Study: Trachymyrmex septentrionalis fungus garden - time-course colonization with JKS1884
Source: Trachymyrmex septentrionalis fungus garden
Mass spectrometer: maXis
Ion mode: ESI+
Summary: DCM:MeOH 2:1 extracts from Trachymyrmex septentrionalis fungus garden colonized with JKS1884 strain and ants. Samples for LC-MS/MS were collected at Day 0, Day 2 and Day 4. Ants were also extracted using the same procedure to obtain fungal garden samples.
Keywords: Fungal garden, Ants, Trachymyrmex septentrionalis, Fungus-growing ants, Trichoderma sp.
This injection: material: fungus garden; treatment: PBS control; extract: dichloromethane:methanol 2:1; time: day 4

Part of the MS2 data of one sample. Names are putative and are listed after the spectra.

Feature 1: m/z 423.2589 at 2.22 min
104.0237 / 0.07; 116.0774 / 0.14; 126.0553 / 0.10 "C6H8NO2+"; 136.0768 / 0.07 "C8H10NO+"; 138.0619 / 0.06;
140.0689 / 0.09; 143.0413 / 0.08; 183.1507 / 0.22 "C10H19N2O+"; 191.1182 / 0.11 "C11H15N2O+"; 195.1145 / 0.14 "C10H15N2O2+";
211.1462 / 0.14 "C11H19N2O2+"; 213.1233 / 1.00 "C10H17N2O3+"; 214.1265 / 0.22; 220.0614 / 0.07 "C11H10NO4+"; 229.0353 / 0.10;
274.9950 / 0.06; 310.1768 / 0.56 "C15H24N3O4+ (loss of C6H11NO)"; 311.1788 / 0.10
Feature 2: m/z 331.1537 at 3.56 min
171.0845 / 0.11; 173.0629 / 0.16; 183.0852 / 0.10; 187.0781 / 0.60; 196.0909 / 0.12;
197.0970 / 0.13 "C14H13O+ (loss of C5H10O4)"; 207.1104 / 0.08; 209.0972 / 0.12 "C15H13O+ (loss of C4H10O4)"; 213.0900 / 0.10; 223.1110 / 0.13;
224.1215 / 0.09; 225.0927 / 0.19 "C15H13O2+ (loss of C4H10O3)"; 225.1273 / 0.75 "C16H17O+ (loss of C3H6O4)"; 238.1006 / 0.14 "C16H14O2+•"; 249.1281 / 0.11 "C18H17O+ (loss of CH6O4)";
267.1390 / 1.00 "C18H19O2+ (loss of CH2O2 + H2O)"; 268.1415 / 0.28; 313.1400 / 0.09
Feature 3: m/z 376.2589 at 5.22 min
126.0604 / 0.01; 208.1452 / 0.05 "C11H18N3O+ (loss of C10H16O2)"; 209.1297 / 0.29 "C11H17N2O2+ (loss of C10H17NO)"; 210.1174 / 0.03; 218.1310 / 0.12 "C12H16N3O+ (loss of C9H18O2)";
219.1151 / 0.05 "C12H15N2O2+ (loss of C9H19NO)"; 274.1965 / 0.02; 275.1768 / 0.14 "C16H23N2O2+ (loss of C5H11NO)"; 276.1792 / 0.02; 292.2025 / 0.33 "C16H26N3O2+ (loss of C5H8O)";
293.1874 / 0.22 "C16H25N2O3+ (loss of C5H9N)"; 294.1942 / 0.03; 302.1862 / 0.36 "C17H24N3O2+ (loss of C4H10O)"; 303.1903 / 0.05; 304.1909 / 0.01;
358.2497 / 0.03 "C21H32N3O2+ (loss of H2O)"; 359.2546 / 0.01; 376.2591 / 1.00 "C21H34N3O3+ precursor"
Feature 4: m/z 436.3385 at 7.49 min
102.0929 / 0.04 "C5H12NO+"; 107.0918 / 0.04; 109.1020 / 0.09 "C8H13+"; 119.0870 / 0.07 "C9H11+"; 149.1406 / 0.06;
161.0970 / 0.06 "C11H13O+"; 163.1120 / 0.05 "C11H15O+"; 168.0046 / 0.04; 171.1181 / 0.07 "C13H15+"; 173.1341 / 0.04 "C13H17+";
177.1593 / 0.05; 205.1984 / 0.05; 239.0992 / 0.04; 280.1904 / 0.13 "C14H27NNaO3+ (loss of C10H20O)"; 284.2934 / 0.05;
286.1891 / 0.04; 395.2457 / 0.04; 436.3399 / 1.00 "C24H47NNaO4+ precursor"
Feature 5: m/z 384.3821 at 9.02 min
142.1616 / 0.09; 156.1830 / 0.08; 170.1917 / 0.09 "C11H24N+"; 184.2065 / 0.21 "C12H26N+"; 198.2225 / 0.15 "C13H28N+ (loss of C11H22O2)";
240.2582 / 0.14; 280.3041 / 0.16; 282.3143 / 0.18; 296.2945 / 1.00 "C19H38NO+ (loss of C5H12O)"; 297.3000 / 0.17;
298.3039 / 0.12; 314.3066 / 0.16 "C19H40NO2+ (loss of C5H10)"; 326.3833 / 0.08; 338.3739 / 0.32; 352.3607 / 0.12 "C23H46NO+ (loss of CH4O)";
366.3739 / 0.08 "C24H48NO+ (loss of H2O)"; 382.4355 / 0.24; 384.3812 / 0.27 "C24H50NO2+ precursor"
Feature 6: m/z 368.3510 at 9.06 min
95.0895 / 0.04; 96.0888 / 0.03; 179.0605 / 0.02; 266.2789 / 0.02; 267.2663 / 0.03;
282.3162 / 1.00 "C19H40N+ (loss of C4H6O2)"; 283.3202 / 0.24; 308.3324 / 0.02; 312.3262 / 0.02; 324.3284 / 0.03;
326.3416 / 0.15 "C21H44NO+ (loss of C2H2O)"; 327.3478 / 0.03; 350.3441 / 0.04 "C23H44NO+ (loss of H2O)"; 366.3710 / 0.04; 366.4062 / 0.07

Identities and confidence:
1 (423.2589): Likely formula C21H34N4O5 ([M+H]+, ion C21H35N4O5+). Likely class: Polypeptides.
Structure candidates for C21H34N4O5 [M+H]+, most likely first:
- 10% CC(C)CC(N)C(=O)N1CCCC1C(=O)N1CCCC1C(=O)N1CCCC1C(=O)O (in silico)
- 9% CCC(C)C(N)C(=O)N1CCCC1C(=O)N1CCCC1C(=O)N1CCCC1C(=O)O (in silico)
- 81% none of these
2 (331.1537): Likely formula C19H22O5 ([M+H]+, ion C19H23O5+).
3 (376.2589): The ion is C21H34N3O3+.
4 (436.3385): The ion is C24H47NNaO4+. Another ion of the same compound would help confirm this.
5 (384.3821): The ion is C24H50NO2+.
Structure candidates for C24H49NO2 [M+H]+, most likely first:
- 10% 19-(pentylamino)nonadecanoic acid, CCCCCNCCCCCCCCCCCCCCCCCCC(=O)O
- 90% none of these
6 (368.3510): The ion is C23H46NO2+.
